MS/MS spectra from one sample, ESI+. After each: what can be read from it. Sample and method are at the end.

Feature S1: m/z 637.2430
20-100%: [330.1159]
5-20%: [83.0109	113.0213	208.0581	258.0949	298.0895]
Ion formula C24H42N2NaO16+; adduct and structure open. Class: Organooxygen compounds. RT = 2.9 min.
Fragment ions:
- 83.0109 = C2H4NaO2+
- 113.0213 = C3H6NaO3+
- 208.0581 = C8H11NNaO4+
- 258.0949 = C9H17NNaO6+
- 298.0895 = C11H17NNaO7+
- 330.1159 = C12H21NNaO8+

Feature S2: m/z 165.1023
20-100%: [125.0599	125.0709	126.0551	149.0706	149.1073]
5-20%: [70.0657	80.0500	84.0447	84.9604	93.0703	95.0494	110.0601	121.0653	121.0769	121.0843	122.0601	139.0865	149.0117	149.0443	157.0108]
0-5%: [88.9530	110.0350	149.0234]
Ion formula C9H13N2O+; adduct and structure open. RT = 3.0 min.
Fragment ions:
- 70.0657 = C4H8N+ (C5H5NO lost)
- 80.0500 = C5H6N+ (C4H7NO lost)
- 84.0447 = C4H6NO+ (C5H7N lost)
- 93.0703 = C7H9+ (C2H4N2O lost)
- 95.0494 = C6H7O+ (C3H6N2 lost)
- 110.0601 = C6H8NO+ (C3H5N lost)
- 121.0653 = C8H9O+ (CH4N2 lost)
- 121.0769 = C7H9N2+ (C2H4O lost)
- 122.0601 = C7H8NO+ (C2H5N lost)
- 125.0709 = C6H9N2O+ (C3H4 lost)
- 139.0865 = C7H11N2O+ (C2H2 lost)
- 149.0706 = C8H9N2O+ (CH4 lost)

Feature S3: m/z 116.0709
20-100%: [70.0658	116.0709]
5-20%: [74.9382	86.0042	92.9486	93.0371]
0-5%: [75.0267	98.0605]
Ion C5H10NO2+, likely [M+H]+ of C5H9NO2; structure open. RT = 3.0 min.
Fragment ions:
- 70.0658 = C4H8N+ (CH2O2 lost)
- 98.0605 = C5H8NO+ (H2O lost)
- 116.0709 = C5H10NO2+ precursor
Ranked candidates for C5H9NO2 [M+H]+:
- 20% Proline, O=C(O)C1CCCN1
- 80% other

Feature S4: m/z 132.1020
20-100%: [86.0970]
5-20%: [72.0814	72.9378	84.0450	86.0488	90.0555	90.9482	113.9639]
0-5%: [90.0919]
Ion C6H14NO2+, likely [M+H]+ of C6H13NO2; structure open. RT = 3.0 min.
Fragment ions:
- 72.0814 = C4H10N+ (C2H4O2 lost)
- 84.0450 = C4H6NO+ (C2H8O lost)
- 86.0970 = C5H12N+ (CH2O2 lost)
- 90.0555 = C3H8NO2+ (C3H6 lost)
- 90.0919 = C4H12NO+ (C2H2O lost)
Ranked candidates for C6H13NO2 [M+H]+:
- 23% Leucine, CC(C)CC(N)C(=O)O
- 4% 2-(propylamino)propanoic acid, CCCNC(C)C(=O)O
- 4% 2-(propan-2-ylamino)propanoic acid, CC(C)NC(C)C(=O)O
- 69% other

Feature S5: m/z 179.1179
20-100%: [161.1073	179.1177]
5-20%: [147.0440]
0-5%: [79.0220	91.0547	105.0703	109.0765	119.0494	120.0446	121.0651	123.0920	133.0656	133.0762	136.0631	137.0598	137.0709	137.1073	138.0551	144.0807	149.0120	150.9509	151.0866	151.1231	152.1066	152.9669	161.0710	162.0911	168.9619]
Ion formula C10H15N2O+; adduct and structure open. RT = 3.0 min.
Fragment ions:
- 91.0547 = C7H7+ (C3H8N2O lost)
- 105.0703 = C8H9+ (C2H6N2O lost)
- 109.0765 = C6H9N2+ (C4H6O lost)
- 119.0494 = C8H7O+ (C2H8N2 lost)
- 120.0446 = C7H6NO+ (C3H9N lost)
- 121.0651 = C8H9O+ (C2H6N2 lost)
- 123.0920 = C7H11N2+ (C3H4O lost)
- 133.0656 = C9H9O+ (CH6N2 lost)
- 133.0762 = C8H9N2+ (C2H6O lost)
- 137.0709 = C7H9N2O+ (C3H6 lost)
- 137.1073 = C8H13N2+ (C2H2O lost)
- 144.0807 = C10H10N+ (H2O + NH3 lost)
- 151.0866 = C8H11N2O+ (C2H4 lost)
- 151.1231 = C9H15N2+ (CO lost)
- 152.1066 = C9H14NO+ (HCN lost)
- 161.1073 = C10H13N2+ (H2O lost)
- 162.0911 = C10H12NO+ (NH3 lost)
- 179.1177 = C10H15N2O+ precursor

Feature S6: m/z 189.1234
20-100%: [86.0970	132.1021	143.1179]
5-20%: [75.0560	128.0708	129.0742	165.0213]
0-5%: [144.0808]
Ion C8H17N2O3+, likely [M+H]+ of C8H16N2O3; structure open. RT = 3.0 min.
Fragment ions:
- 75.0560 = C2H7N2O+ (C6H10O2 lost)
- 86.0970 = C5H12N+ (C3H5NO3 lost)
- 128.0708 = C6H10NO2+ (C2H7NO lost)
- 132.1021 = C6H14NO2+ (C2H3NO lost)
- 143.1179 = C7H15N2O+ (CH2O2 lost)
Ranked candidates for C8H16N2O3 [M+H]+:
- 15% Gly-Ile, CCC(C)C(NC(=O)CN)C(=O)O
- 12% Gly-Leu, CC(C)CC(NC(=O)CN)C(=O)O
- 73% other

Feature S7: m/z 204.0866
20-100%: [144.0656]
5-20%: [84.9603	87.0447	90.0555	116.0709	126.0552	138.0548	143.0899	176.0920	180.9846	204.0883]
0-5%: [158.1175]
Ion formula C8H14NO5+; adduct and structure open. RT = 3.0 min.
Fragment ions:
- 87.0447 = C4H7O2+ (C4H7NO3 lost)
- 90.0555 = C3H8NO2+ (C5H6O3 lost)
- 116.0709 = C5H10NO2+ (C3H4O3 lost)
- 126.0552 = C6H8NO2+ (C2H6O3 lost)
- 138.0548 = C7H8NO2+ (CH6O3 lost)
- 144.0656 = C6H10NO3+ (C2H4O2 lost)
- 176.0920 = C7H14NO4+ (CO lost)
- 204.0883 = C8H14NO5+ precursor

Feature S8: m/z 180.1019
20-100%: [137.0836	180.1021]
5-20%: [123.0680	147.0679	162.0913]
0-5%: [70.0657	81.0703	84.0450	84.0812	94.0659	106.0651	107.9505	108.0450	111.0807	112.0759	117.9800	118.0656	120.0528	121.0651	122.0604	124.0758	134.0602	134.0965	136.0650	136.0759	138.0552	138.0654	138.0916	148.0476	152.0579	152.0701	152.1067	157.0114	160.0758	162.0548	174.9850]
Ion C10H14NO2+, likely [M+H]+ of C10H13NO2; structure open. RT = 3.1 min.
Fragment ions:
- 70.0657 = C4H8N+ (C6H6O2 lost)
- 81.0703 = C6H9+ (C4H5NO2 lost)
- 84.0450 = C4H6NO+ (C6H8O lost)
- 84.0812 = C5H10N+ (C5H4O2 lost)
- 94.0659 = C6H8N+ (C4H6O2 lost)
- 106.0651 = C7H8N+ (C3H6O2 lost)
- 108.0450 = C6H6NO+ (C4H8O lost)
- 111.0807 = C7H11O+ (C3H3NO lost)
- 112.0759 = C6H10NO+ (C4H4O lost)
- 118.0656 = C8H8N+ (C2H6O2 lost)
- 121.0651 = C8H9O+ (C2H5NO lost)
- 122.0604 = C7H8NO+ (C3H6O lost)
- 123.0680 = C7H9NO+•
- 124.0758 = C7H10NO+ (C3H4O lost)
- 134.0602 = C8H8NO+ (C2H6O lost)
- 134.0965 = C9H12N+ (CH2O2 lost)
- 136.0759 = C8H10NO+ (C2H4O lost)
- 137.0836 = C8H11NO+•
- 138.0552 = C7H8NO2+ (C3H6 lost)
- 138.0916 = C8H12NO+ (C2H2O lost)
- 147.0679 = C9H9NO+•
- 152.0701 = C8H10NO2+ (C2H4 lost)
- 152.1067 = C9H14NO+ (CO lost)
- 162.0913 = C10H12NO+ (H2O lost)
- 180.1021 = C10H14NO2+ precursor

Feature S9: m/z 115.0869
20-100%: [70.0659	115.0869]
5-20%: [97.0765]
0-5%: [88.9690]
Ion formula C5H11N2O+; adduct and structure open. RT = 3.1 min.
Fragment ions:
- 70.0659 = C4H8N+ (CH3NO lost)
- 97.0765 = C5H9N2+ (H2O lost)
- 115.0869 = C5H11N2O+ precursor
Ranked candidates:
- 18% 3-aminopiperidin-2-one, NC1CCCNC1=O as [M+H]+
- 10% Ornithine, NCCCC(N)C(=O)O as [M+H-H2O]+
- 72% other

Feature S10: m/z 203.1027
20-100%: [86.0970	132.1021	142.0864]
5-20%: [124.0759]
Ion formula C8H15N2O4+; adduct and structure open. RT = 3.1 min.
Fragment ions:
- 86.0970 = C5H12N+ (C3H3NO4 lost)
- 124.0759 = C7H10NO+ (CH5NO3 lost)
- 132.1021 = C6H14NO2+ (C2HNO2 lost)
- 142.0864 = C7H12NO2+ (CH3NO2 lost)
Ranked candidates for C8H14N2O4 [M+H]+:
- 12% 2-[[(2S)-2-acetamidopropanoyl]amino]propanoic acid, CC(=O)NC(C)C(=O)NC(C)C(=O)O
- 4% 2-(3-acetamidopropanoylamino)propanoic acid, CC(=O)NCCC(=O)NC(C)C(=O)O (in silico)
- 84% other

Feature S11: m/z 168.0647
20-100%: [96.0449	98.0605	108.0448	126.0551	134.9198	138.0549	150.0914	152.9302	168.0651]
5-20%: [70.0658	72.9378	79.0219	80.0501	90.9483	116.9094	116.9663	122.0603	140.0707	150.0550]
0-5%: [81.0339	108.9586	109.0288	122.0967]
Ion formula C8H10NO3+; adduct and structure open. RT = 3.1 min.
Fragment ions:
- 70.0658 = C4H8N+ (C4H2O3 lost)
- 80.0501 = C5H6N+ (C3H4O3 lost)
- 81.0339 = C5H5O+ (C3H5NO2 lost)
- 96.0449 = C5H6NO+ (C3H4O2 lost)
- 98.0605 = C5H8NO+ (C3H2O2 lost)
- 108.0448 = C6H6NO+ (C2H4O2 lost)
- 109.0288 = C6H5O2+ (C2H5NO lost)
- 122.0603 = C7H8NO+ (CH2O2 lost)
- 126.0551 = C6H8NO2+ (C2H2O lost)
- 138.0549 = C7H8NO2+ (CH2O lost)
- 140.0707 = C7H10NO2+ (CO lost)
- 150.0550 = C8H8NO2+ (H2O lost)
- 168.0651 = C8H10NO3+ precursor

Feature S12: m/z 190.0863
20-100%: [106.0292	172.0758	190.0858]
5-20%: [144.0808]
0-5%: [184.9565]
Ion formula C11H12NO2+; adduct and structure open. RT = 3.1 min.
Fragment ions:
- 106.0292 = C6H4NO+ (C5H8O lost)
- 144.0808 = C10H10N+ (CH2O2 lost)
- 172.0758 = C11H10NO+ (H2O lost)
- 190.0858 = C11H12NO2+ precursor

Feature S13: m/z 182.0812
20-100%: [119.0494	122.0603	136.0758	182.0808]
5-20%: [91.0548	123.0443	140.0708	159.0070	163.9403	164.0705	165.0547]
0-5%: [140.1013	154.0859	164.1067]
Ion C9H12NO3+, likely [M+H]+ of C9H11NO3; structure open. RT = 3.2 min.
Fragment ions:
- 91.0548 = C7H7+ (C2H5NO3 lost)
- 119.0494 = C8H7O+ (CH5NO2 lost)
- 122.0603 = C7H8NO+ (C2H4O2 lost)
- 123.0443 = C7H7O2+ (C2H5NO lost)
- 136.0758 = C8H10NO+ (CH2O2 lost)
- 140.0708 = C7H10NO2+ (C2H2O lost)
- 154.0859 = C8H12NO2+ (CO lost)
- 164.0705 = C9H10NO2+ (H2O lost)
- 165.0547 = C9H9O3+ (NH3 lost)
- 182.0808 = C9H12NO3+ precursor
Ranked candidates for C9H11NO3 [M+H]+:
- 16% Tyrosine, NC(Cc1ccc(O)cc1)C(=O)O
- 5% 3-(5-amino-4-oxocyclohexa-1,5-dien-1-yl)propanoic acid, NC1=CC(CCC(=O)O)=CCC1=O
- 4% o-Tyrosine, NC(Cc1ccccc1O)C(=O)O
- 75% other

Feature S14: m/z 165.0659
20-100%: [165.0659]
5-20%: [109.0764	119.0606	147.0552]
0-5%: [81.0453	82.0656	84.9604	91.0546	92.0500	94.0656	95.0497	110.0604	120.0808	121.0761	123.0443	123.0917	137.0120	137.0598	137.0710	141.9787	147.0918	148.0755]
Ion formula C8H9N2O2+; adduct and structure open. RT = 3.2 min.
Fragment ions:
- 81.0453 = C4H5N2+ (C4H4O2 lost)
- 82.0656 = C5H8N+ (C3HNO2 lost)
- 91.0546 = C7H7+ (CH2N2O2 lost)
- 92.0500 = C6H6N+ (C2H3NO2 lost)
- 94.0656 = C6H8N+ (C2HNO2 lost)
- 95.0497 = C6H7O+ (C2H2N2O lost)
- 109.0764 = C6H9N2+ (C2O2 lost)
- 110.0604 = C6H8NO+ (C2HNO lost)
- 119.0606 = C7H7N2+ (CH2O2 lost)
- 121.0761 = C7H9N2+ (CO2 lost)
- 123.0443 = C7H7O2+ (CH2N2 lost)
- 137.0710 = C7H9N2O+ (CO lost)
- 147.0552 = C8H7N2O+ (H2O lost)
- 165.0659 = C8H9N2O2+ precursor

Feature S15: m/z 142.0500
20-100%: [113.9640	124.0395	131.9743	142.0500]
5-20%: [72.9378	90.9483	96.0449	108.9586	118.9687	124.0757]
Ion C6H8NO3+, likely [M+H]+ of C6H7NO3; structure open. RT = 3.2 min.
Fragment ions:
- 96.0449 = C5H6NO+ (CH2O2 lost)
- 124.0395 = C6H6NO2+ (H2O lost)
- 142.0500 = C6H8NO3+ precursor

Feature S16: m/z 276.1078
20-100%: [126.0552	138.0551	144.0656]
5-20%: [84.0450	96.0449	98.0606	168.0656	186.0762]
Ion formula C11H18NO7+; adduct and structure open. RT = 3.3 min.
Fragment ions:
- 84.0450 = C4H6NO+ (C7H12O6 lost)
- 96.0449 = C5H6NO+ (C6H12O6 lost)
- 98.0606 = C5H8NO+ (C6H10O6 lost)
- 126.0552 = C6H8NO2+ (C5H10O5 lost)
- 138.0551 = C7H8NO2+ (C4H10O5 lost)
- 144.0656 = C6H10NO3+ (C5H8O4 lost)
- 168.0656 = C8H10NO3+ (C3H8O4 lost)
- 186.0762 = C8H12NO4+ (C3H6O3 lost)

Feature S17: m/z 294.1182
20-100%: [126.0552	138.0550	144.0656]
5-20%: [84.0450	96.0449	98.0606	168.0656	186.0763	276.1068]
Level 2: N-Acetylmuramic Acid | C11H19NO8 | [M+H]+ | CC(O)=NC1C(O)OC(CO)C(O)C1OC(C)C(=O)O. RT = 3.4 min.
Fragment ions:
- 84.0450 = C4H6NO+
- 96.0449 = C5H6NO+ (C6H14O7 lost)
- 98.0606 = C5H8NO+ (C6H12O7 lost)
- 126.0552 = C6H8NO2+ (C5H12O6 lost)
- 138.0550 = C7H8NO2+ (C4H12O6 lost)
- 144.0656 = C6H10NO3+ (C5H10O5 lost)
- 168.0656 = C8H10NO3+ (C3H10O5 lost)
- 186.0763 = C8H12NO4+ (C3H8O4 lost)

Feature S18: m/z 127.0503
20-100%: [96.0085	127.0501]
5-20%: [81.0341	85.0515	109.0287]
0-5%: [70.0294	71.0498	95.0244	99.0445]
Ion C5H7N2O2+, likely [M+H]+ of C5H6N2O2; structure open. RT = 3.4 min.
Fragment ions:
- 70.0294 = C3H4NO+ (C2H3NO lost)
- 71.0498 = C4H7O+ (CN2O lost)
- 95.0244 = C4H3N2O+ (CH4O lost)
- 96.0085 = C4H2NO2+ (CH5N lost)
- 127.0501 = C5H7N2O2+ precursor
Ranked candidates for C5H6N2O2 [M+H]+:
- 38% 2-hydroxy-3-methylpyrimidin-4-one, Cn1c(=O)cc[nH]c1=O
- 62% other

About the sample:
Acquired on: Q Exactive
Medium: modified maltose-yeast extract-malt extract agar
Run type: medium control
Project: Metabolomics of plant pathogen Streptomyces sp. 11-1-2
Tags: Streptomyces, Phytotoxin, Plant pathogen, metabolomics
Repository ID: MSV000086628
